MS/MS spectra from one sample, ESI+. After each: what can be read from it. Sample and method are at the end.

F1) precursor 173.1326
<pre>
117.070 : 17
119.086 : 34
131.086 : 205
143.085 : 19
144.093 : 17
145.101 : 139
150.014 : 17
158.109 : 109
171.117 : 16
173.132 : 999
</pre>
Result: Composition C13H17+; not identified further. (p = 1.00). Observed at 370 s.
Fragment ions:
- 117.070 C9H9+ loss of C4H8
- 119.086 C9H11+ loss of C4H6
- 131.086 C10H11+ loss of C3H6
- 143.085 C11H11+ loss of C2H6
- 145.101 C11H13+ loss of C2H4
- 158.109 C12H14+•
- 173.132 C13H17+ precursor

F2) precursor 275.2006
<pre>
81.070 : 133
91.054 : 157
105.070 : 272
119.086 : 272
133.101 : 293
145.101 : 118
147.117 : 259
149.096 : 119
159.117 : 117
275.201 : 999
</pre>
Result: Composition C18H27O2+; not identified further. Likely class: Fatty Acyls. (p = 1.00). Observed at 379 s.
Fragment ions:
- 81.070 C6H9+
- 91.054 C7H7+
- 105.070 C8H9+
- 119.086 C9H11+
- 133.101 C10H13+
- 145.101 C11H13+
- 147.117 C11H15+
- 149.096 C10H13O+
- 159.117 C12H15+
- 275.201 C18H27O2+ precursor

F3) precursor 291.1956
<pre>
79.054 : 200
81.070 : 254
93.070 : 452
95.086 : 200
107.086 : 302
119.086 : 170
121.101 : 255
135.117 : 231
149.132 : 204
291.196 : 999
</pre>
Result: Composition C18H27O3+; not identified further. (p = 1.00). Observed at 395 s.
Fragment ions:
- 79.054 C6H7+
- 81.070 C6H9+
- 93.070 C7H9+
- 95.086 C7H11+
- 107.086 C8H11+
- 119.086 C9H11+
- 135.117 C10H15+
- 149.132 C11H17+
- 291.196 C18H27O3+ precursor

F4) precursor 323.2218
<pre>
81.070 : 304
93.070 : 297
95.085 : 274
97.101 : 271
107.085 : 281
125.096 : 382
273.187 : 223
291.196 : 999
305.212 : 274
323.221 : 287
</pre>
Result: Composition C19H31O4+; not identified further. (p = 1.00). Observed at 396 s.
Fragment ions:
- 81.070 C6H9+
- 93.070 C7H9+
- 95.085 C7H11+
- 97.101 C7H13+
- 107.085 C8H11+
- 125.096 C8H13O+
- 291.196 C18H27O3+ loss of CH4O
- 305.212 C19H29O3+ loss of H2O
- 323.221 C19H31O4+ precursor

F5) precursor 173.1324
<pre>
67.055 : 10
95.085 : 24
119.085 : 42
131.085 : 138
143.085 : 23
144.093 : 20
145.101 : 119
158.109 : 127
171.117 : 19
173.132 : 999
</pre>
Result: Composition C13H17+; not identified further. (p = 1.00). Observed at 397 s.
Fragment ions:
- 67.055 C5H7+
- 95.085 C7H11+ loss of C6H6
- 119.085 C9H11+ loss of C4H6
- 131.085 C10H11+ loss of C3H6
- 143.085 C11H11+ loss of C2H6
- 144.093 C11H12+•
- 145.101 C11H13+ loss of C2H4
- 158.109 C12H14+•
- 173.132 C13H17+ precursor

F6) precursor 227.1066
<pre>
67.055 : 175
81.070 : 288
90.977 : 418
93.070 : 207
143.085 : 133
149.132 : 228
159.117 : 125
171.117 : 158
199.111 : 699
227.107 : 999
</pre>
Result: Composition C15H15O2+; not identified further. (p = 0.99). Observed at 400 s.
Fragment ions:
- 67.055 C5H7+
- 81.070 C6H9+
- 93.070 C7H9+
- 143.085 C11H11+ loss of C4H4O2
- 171.117 C13H15+ loss of C2O2
- 199.111 C14H15O+ loss of CO
- 227.107 C15H15O2+ precursor

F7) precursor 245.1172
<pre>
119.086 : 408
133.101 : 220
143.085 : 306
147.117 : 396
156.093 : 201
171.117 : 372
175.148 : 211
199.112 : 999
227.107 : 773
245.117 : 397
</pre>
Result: Composition C15H17O3+; not identified further. (p = 1.00). Observed at 400 s.
Ranked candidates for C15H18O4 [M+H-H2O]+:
- 0.19 Austricine, CC1=CC(=O)C2=C(C)CC(O)C3C(C)C(=O)OC3C12
- 0.04 CC1=C2C(=O)C=C(CO)C2C2OC(=O)C(C)C2CC1
- 0.77 other
Fragment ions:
- 119.086 C9H11+
- 133.101 C10H13+
- 143.085 C11H11+
- 147.117 C11H15+ loss of C4H2O3
- 156.093 C12H12+•
- 171.117 C13H15+ loss of C2H2O3
- 199.112 C14H15O+ loss of CH2O2
- 227.107 C15H15O2+ loss of H2O
- 245.117 C15H17O3+ precursor

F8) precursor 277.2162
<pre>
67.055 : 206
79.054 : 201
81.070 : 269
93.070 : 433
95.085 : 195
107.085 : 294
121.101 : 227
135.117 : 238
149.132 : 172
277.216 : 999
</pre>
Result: Composition C18H29O2+; not identified further. (p = 1.00). Observed at 401 s.
Fragment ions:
- 67.055 C5H7+
- 79.054 C6H7+
- 81.070 C6H9+
- 93.070 C7H9+
- 95.085 C7H11+
- 107.085 C8H11+
- 135.117 C10H15+
- 149.132 C11H17+
- 277.216 C18H29O2+ precursor

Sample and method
Source given for the study: environmental samples
Acquired on: Q Exactive
Method: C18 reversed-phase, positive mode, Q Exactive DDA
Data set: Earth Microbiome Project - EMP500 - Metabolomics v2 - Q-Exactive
